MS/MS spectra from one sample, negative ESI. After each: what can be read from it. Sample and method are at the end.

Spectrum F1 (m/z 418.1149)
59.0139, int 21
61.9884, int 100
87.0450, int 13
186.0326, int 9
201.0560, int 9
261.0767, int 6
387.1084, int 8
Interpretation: The ion is best explained as C20H20NO9-. CE 27.5.
Assigned peaks: 261.0767 C14H13O5-; 201.0560 C12H9O3-; 87.0450 C4H7O2-; 59.0139 C2H3O2-

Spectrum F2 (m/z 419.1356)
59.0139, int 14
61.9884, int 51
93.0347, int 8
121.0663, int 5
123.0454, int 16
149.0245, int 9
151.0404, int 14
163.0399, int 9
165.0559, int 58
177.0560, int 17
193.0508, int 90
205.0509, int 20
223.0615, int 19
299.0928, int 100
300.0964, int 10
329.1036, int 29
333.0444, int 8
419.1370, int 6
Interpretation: Composition C21H23O9-; not identified further. Class: Linear 1,3-diarylpropanoids. CE 27.5.
Assigned peaks: 419.1370 precursor; 329.1036 C18H17O6-; 299.0928 C17H15O5-; 223.0615 C11H11O5-; 205.0509 C11H9O4-; 193.0508 C10H9O4-; 177.0560 C10H9O3-; 165.0559 C9H9O3-; 163.0399 C9H7O3-; 151.0404 C8H7O3-; 149.0245 C8H5O3-; 123.0454 C7H7O2-; 121.0663 C8H9O-; 93.0347 C6H5O-; 59.0139 C2H3O2-

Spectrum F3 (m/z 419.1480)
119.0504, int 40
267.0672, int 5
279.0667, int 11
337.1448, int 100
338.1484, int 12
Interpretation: Unknown. CE 27.5.

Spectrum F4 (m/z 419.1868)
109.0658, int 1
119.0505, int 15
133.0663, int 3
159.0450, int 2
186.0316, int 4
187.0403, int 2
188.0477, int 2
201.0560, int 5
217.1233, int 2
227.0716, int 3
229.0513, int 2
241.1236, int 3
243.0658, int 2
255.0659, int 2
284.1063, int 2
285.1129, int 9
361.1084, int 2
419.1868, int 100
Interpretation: Composition C26H27O5-; not identified further. CE 27.5.
Assigned peaks: 419.1868 precursor; 361.1084 C22H17O5-; 285.1129 C17H17O4-; 284.1063 C17H16O4-•; 255.0659 C15H11O4-; 243.0658 C14H11O4-; 241.1236 C16H17O2-; 229.0513 C13H9O4-; 227.0716 C14H11O3-; 217.1233 C14H17O2-; 201.0560 C12H9O3-; 188.0477 C11H8O3-•; 187.0403 C11H7O3-; 186.0316 C11H6O3-•; 159.0450 C10H7O2-; 133.0663 C9H9O-; 119.0505 C8H7O-; 109.0658 C7H9O-

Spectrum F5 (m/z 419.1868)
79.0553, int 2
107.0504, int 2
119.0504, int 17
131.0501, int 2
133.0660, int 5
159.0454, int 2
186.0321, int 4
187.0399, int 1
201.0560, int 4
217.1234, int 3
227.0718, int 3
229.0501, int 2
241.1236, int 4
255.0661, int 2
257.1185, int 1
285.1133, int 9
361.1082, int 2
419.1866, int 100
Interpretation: Likely formula C26H28O5 ([M-H]-, ion C26H27O5-). CE 27.5.
Assigned peaks: 419.1866 precursor; 361.1082 C22H17O5-; 285.1133 C17H17O4-; 257.1185 C16H17O3-; 255.0661 C15H11O4-; 241.1236 C16H17O2-; 229.0501 C13H9O4-; 227.0718 C14H11O3-; 217.1234 C14H17O2-; 201.0560 C12H9O3-; 187.0399 C11H7O3-; 186.0321 C11H6O3-•; 159.0454 C10H7O2-; 133.0660 C9H9O-; 131.0501 C9H7O-; 119.0504 C8H7O-; 107.0504 C7H7O-; 79.0553 C6H7-

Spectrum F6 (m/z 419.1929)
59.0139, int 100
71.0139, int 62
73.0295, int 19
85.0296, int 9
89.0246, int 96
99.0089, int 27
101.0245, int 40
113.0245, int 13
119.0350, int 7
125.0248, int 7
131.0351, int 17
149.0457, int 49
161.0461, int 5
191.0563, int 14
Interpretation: Likely formula C19H32O10 ([M-H]-, ion C19H31O10-). CE 27.5.
Assigned peaks: 191.0563 C7H11O6-; 161.0461 C6H9O5-; 149.0457 C5H9O5-; 131.0351 C5H7O4-; 125.0248 C6H5O3-; 119.0350 C4H7O4-; 113.0245 C5H5O3-; 101.0245 C4H5O3-; 99.0089 C4H3O3-; 89.0246 C3H5O3-; 85.0296 C4H5O2-; 73.0295 C3H5O2-; 71.0139 C3H3O2-; 59.0139 C2H3O2-

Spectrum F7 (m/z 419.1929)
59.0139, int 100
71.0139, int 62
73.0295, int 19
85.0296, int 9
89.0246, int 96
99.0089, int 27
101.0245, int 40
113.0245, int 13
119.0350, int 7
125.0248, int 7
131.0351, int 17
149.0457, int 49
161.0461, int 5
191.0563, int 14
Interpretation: Likely formula C19H32O10 ([M-H]-, ion C19H31O10-). CE 27.5.
Assigned peaks: 191.0563 C7H11O6-; 161.0461 C6H9O5-; 149.0457 C5H9O5-; 131.0351 C5H7O4-; 125.0248 C6H5O3-; 119.0350 C4H7O4-; 113.0245 C5H5O3-; 101.0245 C4H5O3-; 99.0089 C4H3O3-; 89.0246 C3H5O3-; 85.0296 C4H5O2-; 73.0295 C3H5O2-; 71.0139 C3H3O2-; 59.0139 C2H3O2-

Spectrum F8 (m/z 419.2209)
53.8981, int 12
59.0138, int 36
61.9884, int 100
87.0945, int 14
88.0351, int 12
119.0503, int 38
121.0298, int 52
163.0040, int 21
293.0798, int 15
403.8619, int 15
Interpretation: Unassigned. CE 27.5.

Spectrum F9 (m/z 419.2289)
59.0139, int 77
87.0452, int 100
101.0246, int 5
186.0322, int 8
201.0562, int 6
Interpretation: Composition C20H35O9-; not identified further. CE 27.5.
Assigned peaks: 201.0562 C12H9O3-; 101.0246 C4H5O3-; 87.0452 C4H7O2-; 59.0139 C2H3O2-

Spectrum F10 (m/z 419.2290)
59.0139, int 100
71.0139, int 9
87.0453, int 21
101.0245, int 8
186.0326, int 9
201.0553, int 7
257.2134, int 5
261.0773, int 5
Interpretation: Composition C20H35O9-; not identified further. CE 27.5.
Assigned peaks: 257.2134 C15H29O3-; 201.0553 C12H9O3-; 101.0245 C4H5O3-; 87.0453 C4H7O2-; 71.0139 C3H3O2-; 59.0139 C2H3O2-

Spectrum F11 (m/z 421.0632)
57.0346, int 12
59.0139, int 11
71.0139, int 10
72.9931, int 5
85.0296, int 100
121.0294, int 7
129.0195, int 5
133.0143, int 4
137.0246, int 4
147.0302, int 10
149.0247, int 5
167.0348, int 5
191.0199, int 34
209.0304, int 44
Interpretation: Best formula C15H18O14 as [M-H]-; not identified further. CE 27.5.
Assigned peaks: 209.0304 C6H9O8-; 191.0199 C6H7O7-; 167.0348 C8H7O4-; 149.0247 C8H5O3-; 147.0302 C5H7O5-; 137.0246 C7H5O3-; 133.0143 C4H5O5-; 129.0195 C5H5O4-; 121.0294 C7H5O2-; 85.0296 C4H5O2-; 72.9931 C2HO3-; 71.0139 C3H3O2-; 59.0139 C2H3O2-; 57.0346 C3H5O-

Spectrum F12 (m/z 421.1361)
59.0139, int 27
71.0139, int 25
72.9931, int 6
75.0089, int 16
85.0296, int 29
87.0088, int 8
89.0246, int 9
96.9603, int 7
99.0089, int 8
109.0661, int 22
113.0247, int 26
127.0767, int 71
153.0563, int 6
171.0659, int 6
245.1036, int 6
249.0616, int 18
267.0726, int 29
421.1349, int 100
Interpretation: Likely formula C17H26O12 ([M-H]-, ion C17H25O12-). CE 27.5.
Assigned peaks: 421.1349 precursor; 267.0726 C9H15O9-; 249.0616 C9H13O8-; 245.1036 C11H17O6-; 171.0659 C8H11O4-; 153.0563 C8H9O3-; 127.0767 C7H11O2-; 113.0247 C5H5O3-; 109.0661 C7H9O-; 99.0089 C4H3O3-; 89.0246 C3H5O3-; 87.0088 C3H3O3-; 85.0296 C4H5O2-; 75.0089 C2H3O3-; 72.9931 C2HO3-; 71.0139 C3H3O2-; 59.0139 C2H3O2-

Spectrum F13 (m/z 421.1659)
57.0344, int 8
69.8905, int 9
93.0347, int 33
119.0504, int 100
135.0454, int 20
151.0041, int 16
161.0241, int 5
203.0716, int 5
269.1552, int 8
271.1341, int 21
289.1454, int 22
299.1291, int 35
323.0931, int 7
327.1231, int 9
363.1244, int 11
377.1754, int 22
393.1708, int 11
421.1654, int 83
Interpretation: Likely formula C25H26O6 ([M-H]-, ion C25H25O6-). CE 27.5.
Assigned peaks: 421.1654 precursor; 393.1708 C24H25O5-; 377.1754 C24H25O4-; 363.1244 C22H19O5-; 323.0931 C19H15O5-; 299.1291 C18H19O4-; 289.1454 C17H21O4-; 271.1341 C17H19O3-; 269.1552 C18H21O2-; 203.0716 C12H11O3-; 161.0241 C9H5O3-; 135.0454 C8H7O2-; 119.0504 C8H7O-; 93.0347 C6H5O-; 57.0344 C3H5O-

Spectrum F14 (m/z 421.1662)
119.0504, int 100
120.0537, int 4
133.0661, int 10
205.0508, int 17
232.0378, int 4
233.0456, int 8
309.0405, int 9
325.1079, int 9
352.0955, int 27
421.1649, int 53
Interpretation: Likely formula C25H26O6 ([M-H]-, ion C25H25O6-). CE 27.5.
Assigned peaks: 421.1649 precursor; 352.0955 C20H16O6-•; 325.1079 C19H17O5-; 309.0405 C17H9O6-; 233.0456 C12H9O5-; 205.0508 C11H9O4-; 133.0661 C9H9O-; 119.0504 C8H7O-

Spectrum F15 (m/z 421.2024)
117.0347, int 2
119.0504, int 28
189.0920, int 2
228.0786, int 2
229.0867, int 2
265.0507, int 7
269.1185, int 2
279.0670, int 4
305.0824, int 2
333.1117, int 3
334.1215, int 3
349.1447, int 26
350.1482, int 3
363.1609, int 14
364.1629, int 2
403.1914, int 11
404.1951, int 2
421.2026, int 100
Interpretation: Likely formula C26H30O5 ([M-H]-, ion C26H29O5-). CE 27.5.
Assigned peaks: 421.2026 precursor; 403.1914 C26H27O4-; 363.1609 C23H23O4-; 349.1447 C22H21O4-; 334.1215 C21H18O4-•; 305.0824 C19H13O4-; 279.0670 C17H11O4-; 269.1185 C17H17O3-; 265.0507 C16H9O4-; 229.0867 C14H13O3-; 189.0920 C12H13O2-; 119.0504 C8H7O-; 117.0347 C8H5O-

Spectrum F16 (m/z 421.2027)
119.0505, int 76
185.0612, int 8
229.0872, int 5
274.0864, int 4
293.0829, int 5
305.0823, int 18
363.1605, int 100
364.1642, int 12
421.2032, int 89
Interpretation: Likely formula C26H30O5 ([M-H]-, ion C26H29O5-). CE 27.5.
Assigned peaks: 421.2032 precursor; 363.1605 C23H23O4-; 305.0823 C19H13O4-; 293.0829 C18H13O4-; 229.0872 C14H13O3-; 185.0612 C12H9O2-; 119.0505 C8H7O-

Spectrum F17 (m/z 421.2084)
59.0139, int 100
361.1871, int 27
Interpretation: Composition C19H33O10-; not identified further. CE 27.5.
Assigned peaks: 361.1871 C17H29O8-; 59.0139 C2H3O2-

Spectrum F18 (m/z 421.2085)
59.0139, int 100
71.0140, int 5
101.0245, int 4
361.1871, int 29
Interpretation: Composition C19H33O10-; not identified further. CE 27.5.
Assigned peaks: 361.1871 C17H29O8-; 101.0245 C4H5O3-; 71.0140 C3H3O2-; 59.0139 C2H3O2-

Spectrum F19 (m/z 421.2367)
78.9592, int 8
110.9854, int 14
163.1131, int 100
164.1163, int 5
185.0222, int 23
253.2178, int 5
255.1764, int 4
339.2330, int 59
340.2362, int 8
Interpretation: Unassigned. CE 27.5.

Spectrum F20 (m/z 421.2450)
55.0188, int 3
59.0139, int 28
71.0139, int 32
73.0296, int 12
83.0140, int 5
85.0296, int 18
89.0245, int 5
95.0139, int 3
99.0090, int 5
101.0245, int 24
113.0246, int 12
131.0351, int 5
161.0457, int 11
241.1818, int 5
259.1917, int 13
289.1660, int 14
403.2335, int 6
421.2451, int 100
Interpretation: Composition C20H37O9-; not identified further. CE 27.5.
Assigned peaks: 421.2451 precursor; 403.2335 C20H35O8-; 289.1660 C14H25O6-; 259.1917 C14H27O4-; 241.1818 C14H25O3-; 161.0457 C6H9O5-; 131.0351 C5H7O4-; 113.0246 C5H5O3-; 101.0245 C4H5O3-; 99.0090 C4H3O3-; 95.0139 C5H3O2-; 89.0245 C3H5O3-; 85.0296 C4H5O2-; 83.0140 C4H3O2-; 73.0296 C3H5O2-; 71.0139 C3H3O2-; 59.0139 C2H3O2-; 55.0188 C3H3O-

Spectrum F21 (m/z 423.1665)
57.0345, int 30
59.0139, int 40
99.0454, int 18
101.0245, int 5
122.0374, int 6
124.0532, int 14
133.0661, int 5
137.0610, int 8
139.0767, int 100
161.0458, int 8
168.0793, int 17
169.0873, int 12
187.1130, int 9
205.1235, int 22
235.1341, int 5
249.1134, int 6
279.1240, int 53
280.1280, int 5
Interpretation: Likely formula C21H28O9 ([M-H]-, ion C21H27O9-). Class: Prenol lipids. CE 27.5.
Candidates for C21H28O9 [M-H]-, with the chance of each: CC(C=CC1(O)C(C)=CC(=O)CC1(C)COC(=O)CC(C)(O)CC(=O)O)=CC(=O)O (0.21); CC(C=CC1(O)C(C)=CC(=O)CC1(C)CO)=CC(=O)OC(C)(CC(=O)O)CC(=O)O (0.07); other (0.72)
Assigned peaks: 279.1240 C15H19O5-; 249.1134 C14H17O4-; 235.1341 C14H19O3-; 205.1235 C13H17O2-; 187.1130 C13H15O-; 169.0873 C9H13O3-; 168.0793 C9H12O3-•; 161.0458 C6H9O5-; 139.0767 C8H11O2-; 137.0610 C8H9O2-; 133.0661 C9H9O-; 124.0532 C7H8O2-•; 101.0245 C4H5O3-; 99.0454 C5H7O2-; 59.0139 C2H3O2-; 57.0345 C3H5O-

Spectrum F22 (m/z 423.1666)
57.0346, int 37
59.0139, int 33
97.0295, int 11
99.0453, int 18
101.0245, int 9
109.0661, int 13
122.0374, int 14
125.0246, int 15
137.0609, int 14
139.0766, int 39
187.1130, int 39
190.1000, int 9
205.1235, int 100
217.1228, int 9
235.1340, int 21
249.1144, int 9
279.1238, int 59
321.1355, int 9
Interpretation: Likely formula C21H28O9 ([M-H]-, ion C21H27O9-). CE 27.5.
Candidates for C21H28O9 [M-H]-, with the chance of each: CC(C=CC1(O)C(C)=CC(=O)CC1(C)COC(=O)CC(C)(O)CC(=O)O)=CC(=O)O (0.21); CC(C=CC1(O)C(C)=CC(=O)CC1(C)CO)=CC(=O)OC(C)(CC(=O)O)CC(=O)O (0.07); other (0.72)
Assigned peaks: 321.1355 C17H21O6-; 279.1238 C15H19O5-; 249.1144 C14H17O4-; 235.1340 C14H19O3-; 217.1228 C14H17O2-; 205.1235 C13H17O2-; 187.1130 C13H15O-; 139.0766 C8H11O2-; 137.0609 C8H9O2-; 125.0246 C6H5O3-; 122.0374 C7H6O2-•; 109.0661 C7H9O-; 101.0245 C4H5O3-; 99.0453 C5H7O2-; 97.0295 C5H5O2-; 59.0139 C2H3O2-; 57.0346 C3H5O-

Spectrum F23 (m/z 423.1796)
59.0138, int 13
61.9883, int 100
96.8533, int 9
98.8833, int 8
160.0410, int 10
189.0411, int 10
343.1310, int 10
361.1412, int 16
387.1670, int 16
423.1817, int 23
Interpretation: No confident match or formula. CE 27.5.

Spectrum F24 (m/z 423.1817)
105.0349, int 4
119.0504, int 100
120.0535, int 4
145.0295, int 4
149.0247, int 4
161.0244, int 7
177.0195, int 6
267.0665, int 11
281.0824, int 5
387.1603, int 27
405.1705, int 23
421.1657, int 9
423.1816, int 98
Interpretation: Likely formula C25H28O6 ([M-H]-, ion C25H27O6-). CE 27.5.
Assigned peaks: 423.1816 precursor; 405.1705 C25H25O5-; 387.1603 C25H23O4-; 281.0824 C17H13O4-; 267.0665 C16H11O4-; 177.0195 C9H5O4-; 161.0244 C9H5O3-; 149.0247 C8H5O3-; 145.0295 C9H5O2-; 119.0504 C8H7O-; 105.0349 C7H5O-

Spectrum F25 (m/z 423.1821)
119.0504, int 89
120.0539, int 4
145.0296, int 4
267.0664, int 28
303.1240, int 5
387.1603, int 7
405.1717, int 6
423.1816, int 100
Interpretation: Likely formula C25H28O6 ([M-H]-, ion C25H27O6-). CE 27.5.
Assigned peaks: 423.1816 precursor; 405.1717 C25H25O5-; 387.1603 C25H23O4-; 303.1240 C17H19O5-; 267.0664 C16H11O4-; 145.0296 C9H5O2-; 119.0504 C8H7O-

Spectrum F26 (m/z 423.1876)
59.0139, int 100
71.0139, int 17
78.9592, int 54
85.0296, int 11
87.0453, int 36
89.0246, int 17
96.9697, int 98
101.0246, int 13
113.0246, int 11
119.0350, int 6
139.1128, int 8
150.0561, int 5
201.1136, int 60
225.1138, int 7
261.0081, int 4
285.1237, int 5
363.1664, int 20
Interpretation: Composition C18H31O11-; not identified further. CE 27.5.
Assigned peaks: 363.1664 C16H27O9-; 225.1138 C12H17O4-; 201.1136 C10H17O4-; 139.1128 C9H15O-; 119.0350 C4H7O4-; 113.0246 C5H5O3-; 101.0246 C4H5O3-; 89.0246 C3H5O3-; 87.0453 C4H7O2-; 85.0296 C4H5O2-; 71.0139 C3H3O2-; 59.0139 C2H3O2-

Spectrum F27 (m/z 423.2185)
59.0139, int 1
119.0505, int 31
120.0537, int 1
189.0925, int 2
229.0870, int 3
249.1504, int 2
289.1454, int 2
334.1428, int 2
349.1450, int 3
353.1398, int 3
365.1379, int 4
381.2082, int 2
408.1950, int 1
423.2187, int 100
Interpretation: Tentative composition C26H31O5-. CE 27.5.
Assigned peaks: 423.2187 precursor; 381.2082 C24H29O4-; 353.1398 C21H21O5-; 349.1450 C22H21O4-; 289.1454 C17H21O4-; 249.1504 C15H21O3-; 229.0870 C14H13O3-; 189.0925 C12H13O2-; 119.0505 C8H7O-; 59.0139 C2H3O2-

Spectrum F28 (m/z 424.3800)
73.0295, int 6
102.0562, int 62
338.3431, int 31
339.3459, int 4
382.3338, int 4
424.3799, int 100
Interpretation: Likely formula C26H51NO3 ([M-H]-, ion C26H50NO3-). CE 27.5.
Candidates for C26H51NO3 [M-H]-, with the chance of each: 4-(docosanoylamino)butanoic acid, CCCCCCCCCCCCCCCCCCCCCC(=O)NCCCC(=O)O (in silico) (0.08); CCCCCCCCCCCCCCCCCCCCCC(=O)NC(CC)C(=O)O (in silico) (0.07); other (0.85)
Assigned peaks: 424.3799 precursor; 382.3338 C23H44NO3-; 338.3431 C22H44NO-; 102.0562 C4H8NO2-; 73.0295 C3H5O2-

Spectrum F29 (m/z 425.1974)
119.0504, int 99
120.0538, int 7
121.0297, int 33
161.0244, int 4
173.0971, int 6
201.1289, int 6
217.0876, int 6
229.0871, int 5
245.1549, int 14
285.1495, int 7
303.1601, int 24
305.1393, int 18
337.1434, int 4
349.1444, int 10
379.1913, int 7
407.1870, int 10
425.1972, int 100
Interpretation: Composition C25H29O6-; not identified further. CE 27.5.
Assigned peaks: 425.1972 precursor; 407.1870 C25H27O5-; 379.1913 C24H27O4-; 349.1444 C22H21O4-; 305.1393 C17H21O5-; 303.1601 C18H23O4-; 285.1495 C18H21O3-; 245.1549 C16H21O2-; 229.0871 C14H13O3-; 217.0876 C13H13O3-; 201.1289 C14H17O-; 173.0971 C12H13O-; 161.0244 C9H5O3-; 121.0297 C7H5O2-; 119.0504 C8H7O-

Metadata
Species named by the depositors: Rhynchosia volubilis
Acquired on: Q Exactive
Dataset: Reference metabolome of Rhynchosia volubilis, several tissues, redundant spectra removed
